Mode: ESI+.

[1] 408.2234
83.0494 100 C5H7O+
87.0442 41 C4H7O2+
101.0599 80 C5H9O2+
115.0755 23 C6H11O2+
119.0704 29 C5H11O3+
155.0704 41 C8H11O3+
169.0862 41 C9H13O3+
173.0812 18 C8H13O4+
187.0967 28 C9H15O4+
205.1071 19 C9H17O5+
Annotation: Ion C18H34NO9+, likely [M+NH4]+ of C18H30O9; structure open. tR 8.2 min.

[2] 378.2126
109.1013 22 C8H13+
111.0441 45 C6H7O2+
115.0753 23 C6H11O2+
129.0547 35 C6H9O3+
143.0704 57 C7H11O3+
161.0812 66 C7H13O4+
189.1637 26 C14H21+
201.1120 40 C10H17O4+
215.1280 100 C11H19O4+
360.2209 46
Annotation: The ion is C17H32NO8+. tR 8.0 min.

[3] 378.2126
111.0440 31 C6H7O2+
115.0753 9 C6H11O2+
143.0703 13 C7H11O3+
201.1121 100 C10H17O4+
Annotation: Ion C17H32NO8+, likely [M+NH4]+ of C17H28O8; structure open. tR 9.2 min.

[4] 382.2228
139.0754 8 C8H11O2+
147.1169 9 C11H15+
195.1383 8 C12H19O2+
273.1845 17 C18H25O2+
291.1951 17 C18H27O3+ (loss of C2H5NO3)
301.1795 23 C19H25O3+ (loss of CH7NO3)
319.1902 18 C19H27O4+ (loss of CH5NO2)
329.1753 8 C20H25O4+ (loss of 2 H2O + NH3)
347.1858 100 C20H27O5+ (loss of H2O + NH3)
365.1966 55 C20H29O6+ (loss of NH3)
Annotation: Ion C20H32NO6+, likely [M+NH4]+ of C20H28O6; structure open. tR 8.1 min.

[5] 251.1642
139.0391 16 C7H7O3+
149.0422 4
163.0573 4
177.0734 5
177.1276 18 C12H17O+ (loss of C3H6O2)
191.1434 7 C13H19O+ (loss of C2H4O2)
195.1018 86 C11H15O3+ (loss of C4H8)
219.1384 6 C14H19O2+ (loss of CH4O)
251.1655 100 C15H23O3+ (precursor)
Annotation: The ion is C15H23O3+. Class: Benzene and substituted derivatives. tR 9.7 min.

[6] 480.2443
83.0494 100 C5H7O+
87.0442 60 C4H7O2+
101.0599 42 C5H9O2+
155.0705 93 C8H11O3+
169.0862 47 C9H13O3+
173.0813 35 C8H13O4+
187.0968 32 C9H15O4+
191.0916 19 C8H15O5+
259.1182 22 C12H19O6+
259.1545 21 C13H23O5+
Annotation: Ion C21H38NO11+, likely [M+NH4]+ of C21H34O11; structure open. Class: Carboxylic acids and derivatives. tR 7.8 min.

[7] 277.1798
81.0701 12 C6H9+
109.0649 6 C7H9O+
111.0441 12 C6H7O2+
137.0598 100 C8H9O2+
147.1169 5 C11H15+
161.0962 6 C11H13O+
175.1119 5 C12H15O+
203.1796 5 C15H23+ (loss of C2H2O3)
231.1745 7 C16H23O+ (loss of CH2O2)
277.1788 10 C17H25O3+ (precursor)
Annotation: The ion is C17H25O3+. tR 8.9 min.

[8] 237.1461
93.0699 11 C7H9+
109.0649 17 C7H9O+
133.1010 8 C10H13+
159.1173 11 C12H15+ (loss of C2H6O3)
163.0756 12 C10H11O2+ (loss of C4H10O)
174.9527 8
177.0915 9 C11H13O2+ (loss of C3H8O)
177.1273 9 C12H17O+ (loss of C2H4O2)
219.1381 14 C14H19O2+ (loss of H2O)
237.1476 100 C14H21O3+ (precursor)
Annotation: The ion is C14H21O3+. tR 7.9 min.

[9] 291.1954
233.1538 4 C15H21O2+ (loss of C3H6O)
249.1850 100 C16H25O2+ (loss of C2H2O)
291.1968 36 C18H27O3+ (precursor)
Annotation: The ion is C18H27O3+. tR 10.1 min.

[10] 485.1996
195.0630 14 C8H12NaO4+
209.0787 18 C9H14NaO4+
213.0736 17 C8H14NaO5+
281.0995 10 C12H18NaO6+
295.1151 40 C13H20NaO6+
299.1098 11 C12H20NaO7+
313.1256 17 C13H22NaO7+
381.1526 19 C17H26NaO8+
399.1630 12 C17H28NaO9+ (loss of C4H6O2)
485.1981 100 C21H34NaO11+ (precursor)
Annotation: Ion C21H34NaO11+, likely [M+Na]+ of C21H34O11; structure open. Class: Carboxylic acids and derivatives. tR 7.8 min.
Possible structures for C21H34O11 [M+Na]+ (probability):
COC(=O)CC(C)OC(=O)CC(C)OC(=O)CC(C)OC(=O)CC(C)OC(=O)CC(C)O (in silico) (0.20)
something else (0.80)

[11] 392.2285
81.0700 6 C6H9+
97.0650 7 C6H9O+
111.0441 40 C6H7O2+
115.0754 28 C6H11O2+
129.0548 23 C6H9O3+
143.0704 40 C7H11O3+
161.0810 51 C7H13O4+
183.1013 10 C10H15O3+
215.1280 100 C11H19O4+
361.1869 6 C17H29O8+ (loss of CH5N)
Annotation: Ion C18H34NO8+, likely [M+NH4]+ of C18H30O8; structure open. tR 9.5 min.
Possible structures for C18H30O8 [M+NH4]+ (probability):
COC(=O)CCCCC(=O)OCCCCOC(=O)CCCCC(=O)OC (0.26)
something else (0.74)

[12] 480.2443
87.0442 43 C4H7O2+
101.0598 20 C5H9O2+
119.0704 21 C5H11O3+
155.0704 100 C8H11O3+
173.0810 26 C8H13O4+
187.0966 7 C9H15O4+
205.1073 19 C9H17O5+
241.1070 9 C12H17O5+
259.1176 24 C12H19O6+
291.1437 19 C13H23O7+
Annotation: Ion C21H38NO11+, likely [M+NH4]+ of C21H34O11; structure open. Class: Carboxylic acids and derivatives. tR 8.5 min.
Possible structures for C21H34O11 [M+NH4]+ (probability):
COC(=O)CC(C)OC(=O)CC(C)OC(=O)CC(C)OC(=O)CC(C)OC(=O)CC(C)O (in silico) (0.18)
something else (0.82)

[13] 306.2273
85.1015 16 C6H13+
111.0441 13 C6H7O2+
113.0962 34 C7H13O+
137.0601 16 C8H9O2+
140.0378 16
155.1068 17 C9H15O2+
193.1589 32 C13H21O+
221.1540 100 C14H21O2+ (loss of CH11NO3)
239.1644 30 C14H23O3+ (loss of CH9NO2)
253.1801 29 C15H25O3+ (loss of 2 H2O + NH3)
Annotation: Ion C15H32NO5+, likely [M+NH4]+ of C15H28O5; structure open. tR 7.6 min.

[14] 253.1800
95.0857 10 C7H11+
99.0805 26 C6H11O+
119.0857 15 C9H11+
123.0806 13 C8H11O+
137.0963 14 C9H13O+
175.1484 11 C13H19+ (loss of C2H6O3)
177.1276 62 C12H17O+ (loss of C3H8O2)
193.1589 48 C13H21O+ (loss of C2H4O2)
221.1540 100 C14H21O2+ (loss of CH4O)
253.1801 9 C15H25O3+ (precursor)
Annotation: The ion is C15H25O3+. Class: Fatty Acyls. tR 9.9 min.

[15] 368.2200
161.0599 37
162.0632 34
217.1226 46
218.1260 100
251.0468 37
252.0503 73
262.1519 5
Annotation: No annotation. tR 9.1 min.

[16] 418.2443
101.0599 9 C5H9O2+
111.0442 24 C6H7O2+
129.0548 17 C6H9O3+
147.0655 7 C6H11O4+
183.1019 8 C10H15O3+
201.1124 63 C10H17O4+
273.1696 7 C14H25O5+
295.1371 8
355.1008 15
401.2179 100 C20H33O8+ (loss of NH3)
Annotation: The ion is C20H36NO8+. tR 9.7 min.

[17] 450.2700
101.0598 7 C5H9O2+
111.0441 30 C6H7O2+
129.0547 16 C6H9O3+
143.0704 11 C7H11O3+
161.0810 7 C7H13O4+
201.1122 22 C10H17O4+
215.1281 100 C11H19O4+
273.1696 39 C14H25O5+
401.2174 8 C20H33O8+ (loss of CH7NO)
415.2330 8 C21H35O8+ (loss of H2O + NH3)
Annotation: Ion C21H40NO9+, likely [M+NH4]+ of C21H36O9; structure open. tR 9.2 min.

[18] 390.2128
83.0492 9 C5H7O+
101.0597 17 C5H9O2+
111.0440 54 C6H7O2+
129.0546 24 C6H9O3+
147.0651 6 C6H11O4+
169.0859 18 C9H13O3+
187.0964 100 C9H15O4+
227.1278 12 C12H19O4+
245.1382 8 C12H21O5+
373.1858 79 C18H29O8+ (loss of NH3)
Annotation: The ion is C18H32NO8+. Class: Carboxylic acids and derivatives. tR 9.0 min.

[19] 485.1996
195.0631 13 C8H12NaO4+
209.0787 14 C9H14NaO4+
213.0736 12 C8H14NaO5+
219.1880 4
281.0995 6 C12H18NaO6+
295.1151 33 C13H20NaO6+
299.1100 22 C12H20NaO7+
381.1527 19 C17H26NaO8+
385.1476 7 C16H26NaO9+
485.1994 100 C21H34NaO11+ (precursor)
Annotation: Ion C21H34NaO11+, likely [M+Na]+ of C21H34O11; structure open. Class: Carboxylic acids and derivatives. tR 8.5 min.
Possible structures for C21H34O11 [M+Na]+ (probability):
COC(=O)CC(C)OC(=O)CC(C)OC(=O)CC(C)OC(=O)CC(C)OC(=O)CC(C)O (in silico) (0.23)
something else (0.77)

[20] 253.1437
85.0649 19 C5H9O+
109.0648 15 C7H9O+
113.0597 13 C6H9O2+
127.0754 18 C7H11O2+
151.0755 13 C9H11O2+
179.0703 26 C10H11O3+ (loss of C4H10O)
197.0809 58 C10H13O4+ (loss of C4H8)
207.1381 100 C13H19O2+ (loss of CH2O2)
221.1175 16 C13H17O3+ (loss of CH4O)
253.1434 67 C14H21O4+ (precursor)
Annotation: Ion C14H21O4+, likely [M+H]+ of C14H20O4; structure open. tR 7.9 min.

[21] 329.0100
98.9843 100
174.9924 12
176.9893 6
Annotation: Unknown. tR 9.3 min.

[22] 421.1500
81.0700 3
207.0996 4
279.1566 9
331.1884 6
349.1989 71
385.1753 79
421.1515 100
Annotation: No confident match or formula. tR 8.8 min.

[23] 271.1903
81.0701 39 C6H9+
95.0856 26 C7H11+
99.0805 24 C6H11O+
111.0441 21 C6H7O2+
113.0961 19 C7H13O+
129.0546 15 C6H9O3+
141.0910 22 C8H13O2+
177.1275 36 C12H17O+ (loss of C3H10O3)
193.1588 48 C13H21O+ (loss of C2H6O3)
221.1538 100 C14H21O2+ (loss of CH6O2)
Annotation: Ion C15H27O4+, likely [M+H]+ of C15H26O4; structure open. tR 7.9 min.

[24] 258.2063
81.0701 11 C6H9+
83.0857 8 C6H11+
95.0855 8 C7H11+
107.0856 9 C8H11+
121.1012 7 C9H13+
163.1482 23 C12H19+ (loss of C2H9NO3)
173.1326 9 C13H17+ (loss of CH11NO3)
180.1747 25 C12H22N+ (loss of C2H6O3)
181.1587 11 C12H21O+ (loss of C2H7NO2)
226.1803 100 C13H24NO2+ (loss of CH4O)
Annotation: The ion is C14H28NO3+. Class: Fatty Acyls. tR 9.1 min.

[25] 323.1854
105.0700 35 C8H9+
119.0856 34 C9H11+
161.0961 32 C11H13O+
227.1434 33 C16H19O+ (loss of C2H8O4)
245.1534 30 C16H21O2+ (loss of C2H6O3)
255.1381 79 C17H19O2+ (loss of CH8O3)
273.1487 73 C17H21O3+ (loss of CH6O2)
291.1604 33
305.1755 44 C18H25O4+ (loss of H2O)
323.1847 100 C18H27O5+ (precursor)
Annotation: The ion is C18H27O5+. tR 8.4 min.

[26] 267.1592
99.0805 14 C6H11O+
119.0493 5 C8H7O+
123.0441 5 C7H7O2+
137.0598 10 C8H9O2+
151.0755 6 C9H11O2+
179.1068 10 C11H15O2+ (loss of C4H8O2)
207.1382 17 C13H19O2+ (loss of C2H4O2)
235.1331 100 C14H19O3+ (loss of CH4O)
253.1436 14 C14H21O4+ (loss of CH2)
Annotation: Ion C15H23O4+, likely [M+H]+ of C15H22O4; structure open. tR 9.9 min.

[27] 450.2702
101.0598 18 C5H9O2+
111.0441 60 C6H7O2+
115.0754 16 C6H11O2+
129.0547 43 C6H9O3+
143.0704 50 C7H11O3+
147.0653 19 C6H11O4+
161.0810 73 C7H13O4+
183.1017 18 C10H15O3+
201.1122 38 C10H17O4+
215.1281 100 C11H19O4+
Annotation: Ion C21H40NO9+, likely [M+NH4]+ of C21H36O9; structure open. tR 8.8 min.

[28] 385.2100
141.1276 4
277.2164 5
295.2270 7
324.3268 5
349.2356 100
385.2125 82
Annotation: Not annotated. tR 10.7 min.

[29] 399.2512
83.0858 29 C6H11+
98.9843 16 H4O4P+
101.0963 37 C6H13O+
125.0001 6 C2H6O4P+
143.0106 16 C2H8O5P+
199.0732 100 C6H16O5P+
299.1618 39 C12H28O6P+
381.3359 5
Annotation: Tentative: Tri(butoxyethyl)phosphate (C18H39O7P, [M+H]+), O(CCOCCCC)P(=O)(OCCOCCCC)OCCOCCCC, or a close isomer. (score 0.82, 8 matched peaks). tR 10.4 min.

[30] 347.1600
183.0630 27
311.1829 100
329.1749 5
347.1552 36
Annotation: Unassigned. tR 8.2 min.

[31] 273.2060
83.0493 10 C5H7O+
97.0648 9 C6H9O+
101.0598 12 C5H9O2+
111.0441 100 C6H7O2+
115.0754 61 C6H11O2+
129.0546 25 C6H9O3+
143.0704 94 C7H11O3+
161.0810 54 C7H13O4+
Annotation: Ion C15H29O4+, likely [M+H]+ of C15H28O4; structure open. Class: Fatty Acyls. tR 10.7 min.

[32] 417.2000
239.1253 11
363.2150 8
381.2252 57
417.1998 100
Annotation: Not annotated. tR 8.3 min.

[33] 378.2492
129.0184 100 C5H5O4+
157.0135 8 C6H5O5+
185.0811 79 C9H13O4+
259.1542 15 C13H23O5+
Annotation: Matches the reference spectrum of Tributyl citrate. Formula C18H32O7, ion [M+NH4]+, structure CCCCOC(=O)CC(O)(CC(=O)OCCCC)C(=O)OCCCC. Belongs to Carboxylic acids and derivatives. tR 10.6 min.

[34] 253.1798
99.0805 25 C6H11O+
119.0856 20 C9H11+
123.0805 15 C8H11O+
137.0963 14 C9H13O+
175.1482 12 C13H19+ (loss of C2H6O3)
177.1276 64 C12H17O+ (loss of C3H8O2)
193.0863 13
193.1589 47 C13H21O+ (loss of C2H4O2)
221.1539 100 C14H21O2+ (loss of CH4O)
253.1795 26 C15H25O3+ (precursor)
Annotation: Ion C15H25O3+, likely [M+H]+ of C15H24O3; structure open. tR 7.8 min.

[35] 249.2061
97.1013 12 C7H13+
101.0962 6 C6H13O+
115.1119 100 C7H15O+
117.0911 62 C6H13O2+
119.0857 5 C9H11+
145.1013 5
173.1538 56 C10H21O2+ (loss of C3H8O2)
189.1276 9
203.1434 6
231.1379 9
Annotation: Ion C13H29O4+, likely [M+H]+ of C13H28O4; structure open. Class: Organooxygen compounds. tR 8.1 min.

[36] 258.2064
107.0856 8 C8H11+
124.1122 25 C8H14N+
125.0962 5 C8H13O+
152.1071 20
170.1177 100 C9H16NO2+ (loss of C5H12O)
198.1853 4 C12H24NO+ (loss of C2H4O2)
226.1804 86 C13H24NO2+ (loss of CH4O)
Annotation: Ion C14H28NO3+, likely [M+H]+ of C14H27NO3; structure open. Class: Fatty Acyls. tR 8.5 min.
Possible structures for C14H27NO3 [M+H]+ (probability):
9-oxo-9-(pentylamino)nonanoic acid, CCCCCNC(=O)CCCCCCCC(=O)O (0.11)
CCC(C)CNC(=O)CCCCCCCC(=O)O (in silico) (0.07)
something else (0.82)

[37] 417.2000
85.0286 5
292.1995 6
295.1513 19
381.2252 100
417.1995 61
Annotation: No confident match or formula. tR 8.8 min.

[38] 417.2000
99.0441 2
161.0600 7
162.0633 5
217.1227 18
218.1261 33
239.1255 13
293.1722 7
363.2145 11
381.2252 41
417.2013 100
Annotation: No confident match or formula. tR 8.4 min.

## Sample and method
Source given for the study: environmental samples
Instrument: Q Exactive
This injection: material: reef seawater dissolved organic matter (PPL extract); extract: solid-phase extraction (PPL); setting: coral reef, Moorea
Data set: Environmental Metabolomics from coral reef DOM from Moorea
